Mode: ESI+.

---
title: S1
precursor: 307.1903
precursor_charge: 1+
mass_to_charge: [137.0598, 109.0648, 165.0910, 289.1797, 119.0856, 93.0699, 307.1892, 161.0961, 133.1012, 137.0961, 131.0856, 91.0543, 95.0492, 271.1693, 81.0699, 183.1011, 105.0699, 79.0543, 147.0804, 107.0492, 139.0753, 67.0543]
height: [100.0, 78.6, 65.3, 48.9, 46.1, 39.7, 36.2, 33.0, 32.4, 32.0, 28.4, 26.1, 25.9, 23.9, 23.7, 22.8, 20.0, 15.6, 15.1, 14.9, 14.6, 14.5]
Ion formula C18H27O4+; adduct and structure open. Retention time: 4.0 min.
Fragment ions: 67.0543: C5H7+; 79.0543: C6H7+; 81.0699: C6H9+; 91.0543: C7H7+; 93.0699: C7H9+; 95.0492: C6H7O+; 105.0699: C8H9+; 107.0492: C7H7O+; 109.0648: C7H9O+; 119.0856: C9H11+; 131.0856: C10H11+; 137.0598: C8H9O2+; 137.0961: C9H13O+; 139.0753: C8H11O2+; 147.0804: C10H11O+; 161.0961: C11H13O+; 165.0910: C10H13O2+; 183.1011: C10H15O3+; 271.1693: C18H23O2+ loss of 2 H2O; 289.1797: C18H25O3+ loss of H2O; 307.1892: C18H27O4+ (precursor)

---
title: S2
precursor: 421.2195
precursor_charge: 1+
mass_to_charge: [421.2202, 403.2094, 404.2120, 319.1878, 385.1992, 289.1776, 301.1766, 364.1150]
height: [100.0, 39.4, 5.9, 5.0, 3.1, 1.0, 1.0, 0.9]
C21H34NaO7+; most likely C21H34O7 as [M+Na]+. No structure assigned. Retention time: 4.0 min.
Fragment ions: 319.1878: C17H28NaO4+; 403.2094: C21H32NaO6+ loss of H2O; 421.2202: C21H34NaO7+ (precursor)

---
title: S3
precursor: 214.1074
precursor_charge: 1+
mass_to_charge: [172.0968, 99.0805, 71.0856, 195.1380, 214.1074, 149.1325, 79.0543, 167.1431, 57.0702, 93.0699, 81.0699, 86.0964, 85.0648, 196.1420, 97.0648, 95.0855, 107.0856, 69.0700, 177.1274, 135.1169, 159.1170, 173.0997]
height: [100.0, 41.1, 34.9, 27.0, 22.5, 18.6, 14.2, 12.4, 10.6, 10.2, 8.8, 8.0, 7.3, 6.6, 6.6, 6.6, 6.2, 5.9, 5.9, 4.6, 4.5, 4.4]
C10H16NO4+; most likely C10H15NO4 as [M+H]+. No structure assigned. Retention time: 4.1 min.
Fragment ions: 57.0702: C4H9+; 69.0700: C5H9+; 71.0856: C5H11+; 79.0543: C6H7+; 81.0699: C6H9+; 85.0648: C5H9O+; 86.0964: C5H12N+; 93.0699: C7H9+; 95.0855: C7H11+; 97.0648: C6H9O+; 99.0805: C6H11O+; 107.0856: C8H11+; 172.0968: C8H14NO3+ loss of C2H2O; 214.1074: C10H16NO4+ (precursor)

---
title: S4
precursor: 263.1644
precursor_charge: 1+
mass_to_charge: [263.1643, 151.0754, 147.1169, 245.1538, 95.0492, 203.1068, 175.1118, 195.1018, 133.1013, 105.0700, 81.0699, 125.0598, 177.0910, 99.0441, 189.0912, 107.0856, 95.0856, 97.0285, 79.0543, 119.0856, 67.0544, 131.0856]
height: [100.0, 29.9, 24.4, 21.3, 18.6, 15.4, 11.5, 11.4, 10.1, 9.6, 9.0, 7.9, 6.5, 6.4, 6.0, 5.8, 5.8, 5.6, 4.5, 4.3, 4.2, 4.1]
Ion formula C16H23O3+; adduct and structure open. Retention time: 4.1 min.
Candidates for C16H24O4 [M+H-H2O]+, with the chance of each: CC1CCCC=CC2CC(O)CC2C(O)C=CC(=O)O1 (0.28); none of these (0.72)
Fragment ions: 67.0544: C5H7+; 79.0543: C6H7+; 81.0699: C6H9+; 95.0492: C6H7O+; 95.0856: C7H11+; 97.0285: C5H5O2+; 99.0441: C5H7O2+; 105.0700: C8H9+; 107.0856: C8H11+; 119.0856: C9H11+; 125.0598: C7H9O2+; 131.0856: C10H11+; 147.1169: C11H15+; 151.0754: C9H11O2+; 175.1118: C12H15O+ loss of C4H8O2; 177.0910: C11H13O2+ loss of C5H10O; 189.0912: C12H13O2+ loss of C4H10O; 195.1018: C11H15O3+ loss of C5H8; 203.1068: C13H15O2+ loss of C3H8O; 245.1538: C16H21O2+ loss of H2O; 263.1643: C16H23O3+ (precursor)

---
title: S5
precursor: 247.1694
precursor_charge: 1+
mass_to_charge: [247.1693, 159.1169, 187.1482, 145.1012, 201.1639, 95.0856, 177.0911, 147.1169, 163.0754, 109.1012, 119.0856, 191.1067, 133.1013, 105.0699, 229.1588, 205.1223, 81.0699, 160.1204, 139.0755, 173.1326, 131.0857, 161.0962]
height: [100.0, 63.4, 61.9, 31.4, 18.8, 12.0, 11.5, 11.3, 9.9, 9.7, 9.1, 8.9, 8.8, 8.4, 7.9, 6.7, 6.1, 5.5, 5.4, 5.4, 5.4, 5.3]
Ion formula C16H23O2+; adduct and structure open. Retention time: 4.1 min.
Fragment ions: 81.0699: C6H9+; 95.0856: C7H11+; 105.0699: C8H9+; 109.1012: C8H13+; 119.0856: C9H11+; 131.0857: C10H11+; 139.0755: C8H11O2+; 145.1012: C11H13+; 147.1169: C11H15+; 159.1169: C12H15+ loss of C4H8O2; 161.0962: C11H13O+ loss of C5H10O; 163.0754: C10H11O2+ loss of C6H12; 173.1326: C13H17+ loss of C3H6O2; 177.0911: C11H13O2+ loss of C5H10; 187.1482: C14H19+ loss of C2H4O2; 191.1067: C12H15O2+ loss of C4H8; 201.1639: C15H21+ loss of CH2O2; 205.1223: C13H17O2+ loss of C3H6; 229.1588: C16H21O+ loss of H2O; 247.1693: C16H23O2+ (precursor)

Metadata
Species: Alternaria
Instrument: Q Exactive
Time: 3 weeks
Method: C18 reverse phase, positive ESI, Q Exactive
Material: fungal culture extract
Extract: ethyl acetate
Project: Chemical and Genetic Fungal Diversity
